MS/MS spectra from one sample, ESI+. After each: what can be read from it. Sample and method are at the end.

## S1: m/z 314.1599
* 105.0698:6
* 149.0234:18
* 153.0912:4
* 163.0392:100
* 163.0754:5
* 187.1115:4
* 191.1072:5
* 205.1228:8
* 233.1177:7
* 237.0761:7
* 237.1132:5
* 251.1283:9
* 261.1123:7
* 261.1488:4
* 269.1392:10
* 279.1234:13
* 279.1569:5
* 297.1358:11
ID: Likely formula C15H20O6 ([M+NH4]+, ion C15H24NO6+). RT 5.7 min.
Peak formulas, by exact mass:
- 105.0698 C8H9+
- 149.0234 C8H5O3+
- 153.0912 C9H13O2+
- 163.0392 C9H7O3+
- 163.0754 C10H11O2+
- 187.1115 C13H15O+
- 191.1072 C12H15O2+
- 205.1228 C13H17O2+
- 233.1177 C14H17O3+
- 237.0761 C12H13O5+
- 237.1132 C13H17O4+
- 251.1283 C14H19O4+
- 261.1123 C15H17O4+
- 269.1392 C14H21O5+
- 279.1234 C15H19O5+

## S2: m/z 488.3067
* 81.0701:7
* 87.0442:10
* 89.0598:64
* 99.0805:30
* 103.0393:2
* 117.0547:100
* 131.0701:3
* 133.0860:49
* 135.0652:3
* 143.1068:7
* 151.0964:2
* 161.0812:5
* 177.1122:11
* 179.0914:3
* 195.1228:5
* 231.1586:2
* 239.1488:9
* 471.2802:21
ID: Likely formula C21H42O11 ([M+NH4]+, ion C21H46NO11+). RT 5.8 min.
Peak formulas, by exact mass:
- 81.0701 C6H9+
- 87.0442 C4H7O2+
- 89.0598 C4H9O2+
- 99.0805 C6H11O+
- 117.0547 C5H9O3+
- 133.0860 C6H13O3+
- 143.1068 C8H15O2+
- 161.0812 C7H13O4+
- 177.1122 C8H17O4+
- 195.1228 C8H19O5+
- 239.1488 C10H23O6+
- 471.2802 C21H43O11+

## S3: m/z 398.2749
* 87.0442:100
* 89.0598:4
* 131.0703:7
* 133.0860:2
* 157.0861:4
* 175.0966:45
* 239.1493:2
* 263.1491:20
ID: Likely formula C18H36O8 ([M+NH4]+, ion C18H40NO8+). RT 5.8 min.
Peak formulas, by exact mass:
- 87.0442 C4H7O2+
- 89.0598 C4H9O2+
- 131.0703 C6H11O3+
- 157.0861 C8H13O3+
- 175.0966 C8H15O4+

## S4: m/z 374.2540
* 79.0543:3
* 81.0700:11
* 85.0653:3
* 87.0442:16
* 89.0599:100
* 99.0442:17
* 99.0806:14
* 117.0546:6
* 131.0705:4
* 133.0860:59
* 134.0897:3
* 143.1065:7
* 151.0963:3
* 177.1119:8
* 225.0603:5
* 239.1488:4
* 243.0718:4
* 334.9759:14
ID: Likely formula C19H32O6 ([M+NH4]+, ion C19H36NO6+). RT 5.9 min.
Peak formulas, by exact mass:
- 81.0700 C6H9+
- 87.0442 C4H7O2+
- 89.0599 C4H9O2+
- 99.0442 C5H7O2+
- 99.0806 C6H11O+
- 117.0546 C5H9O3+
- 131.0705 C6H11O3+
- 133.0860 C6H13O3+
- 143.1065 C8H15O2+
- 177.1119 C8H17O4+

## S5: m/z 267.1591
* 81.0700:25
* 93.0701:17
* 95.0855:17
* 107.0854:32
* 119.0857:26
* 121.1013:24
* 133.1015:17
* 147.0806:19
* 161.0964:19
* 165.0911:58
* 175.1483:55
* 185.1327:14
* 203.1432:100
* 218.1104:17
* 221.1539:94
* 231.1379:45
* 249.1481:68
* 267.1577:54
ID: No confident match or formula. RT 6.0 min.

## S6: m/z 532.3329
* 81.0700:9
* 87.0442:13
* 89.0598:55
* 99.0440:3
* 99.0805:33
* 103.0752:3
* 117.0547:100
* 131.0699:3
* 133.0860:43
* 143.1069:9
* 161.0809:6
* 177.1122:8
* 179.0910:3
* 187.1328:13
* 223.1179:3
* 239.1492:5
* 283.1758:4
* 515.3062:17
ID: Likely formula C23H46O12 ([M+NH4]+, ion C23H50NO12+). RT 6.0 min.
Peak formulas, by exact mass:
- 81.0700 C6H9+
- 87.0442 C4H7O2+
- 89.0598 C4H9O2+
- 99.0805 C6H11O+
- 117.0547 C5H9O3+
- 133.0860 C6H13O3+
- 143.1069 C8H15O2+
- 161.0809 C7H13O4+
- 177.1122 C8H17O4+
- 187.1328 C10H19O3+
- 239.1492 C10H23O6+
- 283.1758 C12H27O7+
- 515.3062 C23H47O12+

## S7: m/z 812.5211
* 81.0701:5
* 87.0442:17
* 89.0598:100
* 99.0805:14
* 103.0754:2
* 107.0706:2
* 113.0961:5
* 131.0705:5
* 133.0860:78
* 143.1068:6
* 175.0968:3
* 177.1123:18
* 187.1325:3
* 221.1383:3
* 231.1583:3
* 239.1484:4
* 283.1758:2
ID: Likely formula C36H74O18 ([M+NH4]+, ion C36H78NO18+). Class: Organooxygen compounds. RT 6.0 min.
Candidates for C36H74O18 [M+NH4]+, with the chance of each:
- CCC(COCCOCCOCCOCCOCCO)(COCCOCCOCCOCCOCCO)COCCOCCOCCOCCOCCO (0.30)
- CCC(COCCOCCOCCOCCO)(COCCOCCOCCOCCO)COCCOCCOCCOCCOCCOCCOCCO (in silico) (0.05)
- CCC(CO)(COCCOCCOCCOCCOCCOCCOCCO)COCCOCCOCCOCCOCCOCCOCCOCCO (in silico) (0.04)
- something else (0.61)
Peak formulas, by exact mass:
- 81.0701 C6H9+
- 87.0442 C4H7O2+
- 89.0598 C4H9O2+
- 99.0805 C6H11O+
- 113.0961 C7H13O+
- 131.0705 C6H11O3+
- 133.0860 C6H13O3+
- 143.1068 C8H15O2+
- 177.1123 C8H17O4+
- 239.1484 C10H23O6+

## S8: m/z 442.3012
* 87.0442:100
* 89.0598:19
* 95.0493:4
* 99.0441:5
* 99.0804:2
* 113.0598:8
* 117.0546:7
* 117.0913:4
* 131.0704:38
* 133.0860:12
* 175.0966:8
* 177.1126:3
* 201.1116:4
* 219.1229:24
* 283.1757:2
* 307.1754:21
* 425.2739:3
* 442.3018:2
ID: Likely formula C20H40O9 ([M+NH4]+, ion C20H44NO9+). RT 6.1 min.
Peak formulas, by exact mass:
- 87.0442 C4H7O2+
- 89.0598 C4H9O2+
- 99.0441 C5H7O2+
- 113.0598 C6H9O2+
- 117.0546 C5H9O3+
- 117.0913 C6H13O2+
- 131.0704 C6H11O3+
- 133.0860 C6H13O3+
- 175.0966 C8H15O4+
- 219.1229 C10H19O5+
- 442.3018 C20H44NO9+ precursor

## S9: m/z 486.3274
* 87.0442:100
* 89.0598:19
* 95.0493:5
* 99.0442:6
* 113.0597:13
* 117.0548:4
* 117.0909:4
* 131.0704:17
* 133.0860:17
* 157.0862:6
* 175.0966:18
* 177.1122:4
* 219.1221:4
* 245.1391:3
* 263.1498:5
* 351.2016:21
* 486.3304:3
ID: Likely formula C22H44O10 ([M+NH4]+, ion C22H48NO10+). RT 6.2 min.
Peak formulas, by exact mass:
- 87.0442 C4H7O2+
- 89.0598 C4H9O2+
- 95.0493 C6H7O+
- 99.0442 C5H7O2+
- 113.0597 C6H9O2+
- 131.0704 C6H11O3+
- 133.0860 C6H13O3+
- 157.0862 C8H13O3+
- 175.0966 C8H15O4+
- 177.1122 C8H17O4+
- 263.1498 C12H23O6+
- 486.3304 C22H48NO10+ precursor

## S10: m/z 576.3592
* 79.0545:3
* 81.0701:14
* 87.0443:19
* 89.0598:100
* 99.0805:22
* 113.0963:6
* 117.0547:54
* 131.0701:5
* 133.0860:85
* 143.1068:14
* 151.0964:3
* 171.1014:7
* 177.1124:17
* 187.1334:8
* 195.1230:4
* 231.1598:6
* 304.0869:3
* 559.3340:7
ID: Likely formula C25H50O13 ([M+NH4]+, ion C25H54NO13+). RT 6.2 min.
Peak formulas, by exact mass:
- 81.0701 C6H9+
- 87.0443 C4H7O2+
- 89.0598 C4H9O2+
- 99.0805 C6H11O+
- 113.0963 C7H13O+
- 117.0547 C5H9O3+
- 131.0701 C6H11O3+
- 133.0860 C6H13O3+
- 143.1068 C8H15O2+
- 171.1014 C9H15O3+
- 177.1124 C8H17O4+
- 187.1334 C10H19O3+
- 195.1230 C8H19O5+
- 231.1598 C12H23O4+
- 559.3340 C25H51O13+

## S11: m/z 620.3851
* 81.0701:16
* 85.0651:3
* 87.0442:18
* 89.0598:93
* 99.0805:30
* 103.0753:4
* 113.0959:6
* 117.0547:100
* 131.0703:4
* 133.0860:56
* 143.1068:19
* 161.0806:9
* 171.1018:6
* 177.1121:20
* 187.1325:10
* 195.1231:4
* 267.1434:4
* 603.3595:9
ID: Likely formula C27H54O14 ([M+NH4]+, ion C27H58NO14+). RT 6.2 min.
Peak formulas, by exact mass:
- 81.0701 C6H9+
- 87.0442 C4H7O2+
- 89.0598 C4H9O2+
- 99.0805 C6H11O+
- 113.0959 C7H13O+
- 117.0547 C5H9O3+
- 131.0703 C6H11O3+
- 133.0860 C6H13O3+
- 143.1068 C8H15O2+
- 161.0806 C7H13O4+
- 171.1018 C9H15O3+
- 177.1121 C8H17O4+
- 187.1325 C10H19O3+
- 267.1434 C11H23O7+
- 603.3595 C27H55O14+

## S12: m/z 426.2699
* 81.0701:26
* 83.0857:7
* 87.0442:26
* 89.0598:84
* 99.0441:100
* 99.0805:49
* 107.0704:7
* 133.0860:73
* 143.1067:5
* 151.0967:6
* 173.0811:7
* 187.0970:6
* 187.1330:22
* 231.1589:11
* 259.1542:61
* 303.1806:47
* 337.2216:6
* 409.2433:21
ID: Likely formula C19H36O9 ([M+NH4]+, ion C19H40NO9+). RT 6.3 min.
Peak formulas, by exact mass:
- 81.0701 C6H9+
- 83.0857 C6H11+
- 87.0442 C4H7O2+
- 89.0598 C4H9O2+
- 99.0441 C5H7O2+
- 99.0805 C6H11O+
- 107.0704 C4H11O3+
- 133.0860 C6H13O3+
- 143.1067 C8H15O2+
- 151.0967 C6H15O4+
- 173.0811 C8H13O4+
- 187.0970 C9H15O4+
- 187.1330 C10H19O3+
- 231.1589 C12H23O4+
- 337.2216 C16H33O7+
- 409.2433 C19H37O9+

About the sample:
Source given for the study: environmental samples
Mass spectrometer: Q Exactive
Sample: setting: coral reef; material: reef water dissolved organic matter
Title: Moorea2021 Diel PearlJam Recharge
Repository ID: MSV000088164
